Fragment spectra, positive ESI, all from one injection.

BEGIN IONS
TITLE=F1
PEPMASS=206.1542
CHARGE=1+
100.0759 3 C5H10NO+
105.0336 1
105.0700 1
119.0494 1 C8H7O+
122.0599 1
122.0958 1
133.0285 1
133.0650 16 C9H9O+
150.0912 4 C9H12NO+
161.0963 30 C11H13O+
164.1066 1
188.1160 1
206.1542 100 C13H20NO+ (precursor)
END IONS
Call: C13H20NO+; most likely C13H19NO as [M+H]+. No structure assigned. Observed at 8.9 min.

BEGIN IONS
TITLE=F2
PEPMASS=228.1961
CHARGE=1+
79.0545 7 C6H7+
81.0702 24 C6H9+
83.0493 2 C5H7O+
83.0857 8 C6H11+
84.0811 2 C5H10N+
91.0543 5 C7H7+
93.0701 6 C7H9+
95.0857 38 C7H11+
97.0650 5 C6H9O+
97.1014 3 C7H13+
100.0757 2 C5H10NO+
100.1122 13 C6H14N+
101.1155 13
105.0701 7 C8H9+
107.0857 5 C8H11+
109.1014 8 C8H13+
111.0805 2 C7H11O+
114.0913 2 C6H12NO+
119.0857 13 C9H11+
121.1014 2 C9H13+
123.0805 2 C8H11O+
133.1014 11 C10H13+
135.1169 7 C10H15+
137.1328 3 C10H17+
149.1327 2 C11H17+
161.1328 19 C12H17+
163.9406 2
163.9653 2
175.1487 3 C13H19+
178.1586 5 C12H20N+
179.1434 8 C12H19O+
193.1590 2 C13H21O+
196.1699 26 C12H22NO+
210.1690 9
211.1697 13 C13H23O2+
228.1966 100 C13H26NO2+ (precursor)
END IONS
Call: The ion is C13H26NO2+. Observed at 8.7 min.

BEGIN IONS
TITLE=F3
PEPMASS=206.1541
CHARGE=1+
100.0758 12 C5H10NO+
105.0699 2
119.0493 5 C8H7O+
123.0805 4
133.0649 100 C9H9O+
206.1542 99 C13H20NO+ (precursor)
END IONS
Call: C13H20NO+; most likely C13H19NO as [M+H]+. No structure assigned. Observed at 9.0 min.

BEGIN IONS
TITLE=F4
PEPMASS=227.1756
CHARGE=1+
83.0858 5 C6H11+
85.0651 3
90.9768 6
100.1122 100 C6H14N+
209.1654 32 C12H21N2O+
227.1759 45 C12H23N2O2+ (precursor)
END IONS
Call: The ion is C12H23N2O2+. Observed at 8.9 min.

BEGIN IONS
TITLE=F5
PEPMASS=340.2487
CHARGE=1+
81.0702 13 C6H9+
85.0651 22 C5H9O+
93.0702 13 C7H9+
95.0856 32 C7H11+
107.0858 15 C8H11+
109.1013 13 C8H13+
113.0962 33 C7H13O+
119.0860 10 C9H11+
121.1015 20 C9H13+
126.0915 11
130.0862 10
133.1013 16 C10H13+
159.0817 11
159.1171 12 C12H15+
161.0966 17 C11H13O+
171.1167 10 C13H15+
175.1124 10 C12H15O+
185.1327 12 C14H17+
187.1115 15 C13H15O+
205.1228 22
213.1274 11
217.1231 11
227.1802 10 C17H23+
229.1597 12 C16H21O+
241.1951 11 C18H25+
245.1899 13 C17H25O+
259.2066 19 C18H27O+
263.1648 11 C16H23O3+
269.1898 36 C19H25O+
277.1812 19
277.2176 17
287.2009 100 C19H27O2+
305.1766 15
305.2108 97 C19H29O3+
323.1855 20
323.2212 11 C19H31O4+
END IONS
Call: C19H34NO4+; most likely C19H30O4 as [M+NH4]+. No structure assigned. Observed at 8.8 min.

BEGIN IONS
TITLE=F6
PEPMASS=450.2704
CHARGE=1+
83.0494 9 C5H7O+
83.0856 3
93.0700 2
97.0651 4
99.0445 3
99.0802 3
101.0597 20 C5H9O2+
107.0857 3
111.0441 65 C6H7O2+
111.0808 3
115.0754 21 C6H11O2+
125.0964 6 C8H13O+
129.0547 52 C6H9O3+
135.0806 4
139.0750 5 C8H11O2+
143.0704 59 C7H11O3+
143.1065 4
147.0654 21 C6H11O4+
153.0915 4
157.0858 3
161.0811 80 C7H13O4+
171.1026 2
183.1021 19 C10H15O3+
189.1125 6 C9H17O4+
201.1122 43 C10H17O4+
215.1280 100 C11H19O4+
227.1271 17 C12H19O4+
233.1380 4
245.1385 8 C12H21O5+
311.1515 3
329.1581 3
343.1764 3
361.1859 10 C17H29O8+
415.2320 10 C21H35O8+
END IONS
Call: C21H40NO9+; most likely C21H36O9 as [M+NH4]+. No structure assigned. Observed at 8.9 min.

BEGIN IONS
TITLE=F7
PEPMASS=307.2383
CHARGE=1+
191.1549 2
261.2330 21 C17H29N2+
289.2278 100 C18H29N2O+
307.2384 62 C18H31N2O2+ (precursor)
END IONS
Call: C18H31N2O2+; most likely C18H30N2O2 as [M+H]+. No structure assigned. Observed at 8.8 min.

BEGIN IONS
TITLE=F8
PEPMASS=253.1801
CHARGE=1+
81.0702 27 C6H9+
83.0858 24 C6H11+
85.0650 100 C5H9O+
93.0701 22 C7H9+
95.0857 48 C7H11+
105.0701 33 C8H9+
107.0858 79 C8H11+
109.0648 14 C7H9O+
109.1013 12 C8H13+
113.0598 35 C6H9O2+
119.0856 44 C9H11+
121.1012 32 C9H13+
133.1013 36 C10H13+
137.0962 19 C9H13O+
143.0857 24
147.1170 20 C11H15+
149.1328 15 C11H17+
153.0916 19 C9H13O2+
157.1017 30 C12H13+
159.1170 68 C12H15+
161.1329 25 C12H17+
173.1325 27 C13H17+
175.1120 12 C12H15O+
175.1485 15 C13H19+
177.1281 19 C12H17O+
179.1069 12 C11H15O2+
179.1427 15 C12H19O+
189.1641 26 C14H21+
191.1432 32 C13H19O+
199.1482 61 C15H19+
207.1741 17 C14H23O+
209.1540 45 C13H21O2+
217.1590 63 C15H21O+
225.0915 25
235.1696 77 C15H23O2+
253.1824 25 C15H25O3+ (precursor)
END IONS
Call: C15H25O3+; most likely C15H24O3 as [M+H]+. No structure assigned. Observed at 8.7 min.

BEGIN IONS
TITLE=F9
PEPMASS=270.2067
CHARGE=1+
81.0701 5 C6H9+
85.0650 5 C5H9O+
93.0700 4 C7H9+
95.0856 8 C7H11+
97.0650 8 C6H9O+
98.0965 23 C6H12N+
105.0699 4 C8H9+
107.0856 9 C8H11+
109.1013 6 C8H13+
114.0915 5 C6H12NO+
119.0857 13 C9H11+
121.0649 4 C8H9O+
121.1013 19 C9H13+
123.0805 4 C8H11O+
126.0914 55 C7H12NO+
127.0754 4 C7H11O2+
133.1013 20 C10H13+
135.1170 5 C10H15+
147.1169 7 C11H15+
157.1014 6 C12H13+
159.1170 17 C12H15+
161.0963 4
165.1277 4
171.1171 4
173.1326 11 C13H17+
175.1121 4 C12H15O+
175.1483 21 C13H19+
177.1276 15 C12H17O+
179.1067 10
189.1638 8 C14H21+
193.1587 4 C13H21O+
195.1380 4 C12H19O2+
199.1483 22 C15H19+
217.1590 100 C15H21O+
235.1695 87 C15H23O2+
253.1801 28 C15H25O3+
END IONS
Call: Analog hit: 7-methylidene-10-oxo-4-propan-2-ylundec-5-enoic acid | C=C(C=CC(CCC(=O)O)C(C)C)CCC(C)=O | [M+H]+ | delta +17.0265 | +H3N. Ion formula C15H28NO3+. The scaffold is a hypothesis. Observed at 9.0 min.

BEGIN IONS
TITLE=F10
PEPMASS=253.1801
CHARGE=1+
81.0701 23 C6H9+
85.0650 25 C5H9O+
93.0699 20 C7H9+
95.0493 38 C6H7O+
95.0856 34 C7H11+
97.0650 16 C6H9O+
105.0699 20 C8H9+
107.0857 48 C8H11+
109.0649 14 C7H9O+
109.1015 22 C8H13+
119.0856 43 C9H11+
121.1013 53 C9H13+
123.0804 17 C8H11O+
127.0755 48 C7H11O2+
133.1013 50 C10H13+
135.1169 32 C10H15+
145.1014 15
147.1170 18 C11H15+
149.0963 18 C10H13O+
157.1016 20 C12H13+
159.1171 57 C12H15+
161.0964 15
161.1328 28 C12H17+
173.1327 17 C13H17+
175.1484 53 C13H19+
177.1276 87 C12H17O+
179.1071 17 C11H15O2+
179.1432 23 C12H19O+
181.1225 20 C11H17O2+
189.1639 34 C14H21+
199.1483 42 C15H19+
203.1436 18 C14H19O+
217.1590 100 C15H21O+
221.1538 28 C14H21O2+
235.1696 82 C15H23O2+
253.1806 19 C15H25O3+ (precursor)
END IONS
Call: The ion is C15H25O3+. Observed at 8.9 min.

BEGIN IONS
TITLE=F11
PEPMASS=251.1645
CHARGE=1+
81.0701 50 C6H9+
93.0700 30 C7H9+
95.0490 29 C6H7O+
95.0857 33 C7H11+
99.0443 18 C5H7O2+
105.0699 34 C8H9+
107.0855 45 C8H11+
109.0650 33 C7H9O+
109.1013 89 C8H13+
115.0390 31 C5H7O3+
119.0856 25 C9H11+
121.1014 50 C9H13+
123.0807 25 C8H11O+
123.1171 42 C9H15+
131.0858 37 C10H11+
133.1013 49 C10H13+
135.0808 22 C9H11O+
135.1169 20 C10H15+
145.1015 31 C11H13+
147.1168 39 C11H15+
149.0966 23 C10H13O+
151.1122 24 C10H15O+
157.1011 29 C12H13+
159.1171 26 C12H15+
163.1483 18 C12H19+
172.1413 29
173.1328 76 C13H17+
175.1121 54 C12H15O+
177.1643 24 C13H21+
187.1479 17 C14H19+
191.1432 70 C13H19O+
205.1591 41 C14H21O+
215.1433 27 C15H19O+
223.1334 21 C13H19O3+
233.1538 100 C15H21O2+
251.1649 83 C15H23O3+ (precursor)
END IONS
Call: C15H23O3+; most likely C15H22O3 as [M+H]+. No structure assigned. Observed at 8.8 min.

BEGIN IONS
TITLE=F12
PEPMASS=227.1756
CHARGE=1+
81.0701 3
83.0858 5 C6H11+
90.9767 3
93.0698 3
95.0856 4
100.1122 100 C6H14N+
107.0858 4
121.1013 5 C9H13+
135.1171 6 C10H15+
145.1014 4
163.1119 9 C11H15O+
167.1068 2
209.1655 32 C12H21N2O+
227.1758 51 C12H23N2O2+ (precursor)
END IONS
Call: The ion is C12H23N2O2+. Observed at 8.7 min.

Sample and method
Source given for the study: environmental samples
Mass spectrometer: Q Exactive
Study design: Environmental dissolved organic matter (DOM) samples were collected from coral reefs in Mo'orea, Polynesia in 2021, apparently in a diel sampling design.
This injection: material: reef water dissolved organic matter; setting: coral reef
Project: Moorea2021 Diel PearlJam Recharge
Tags: Coral reefs, DOM
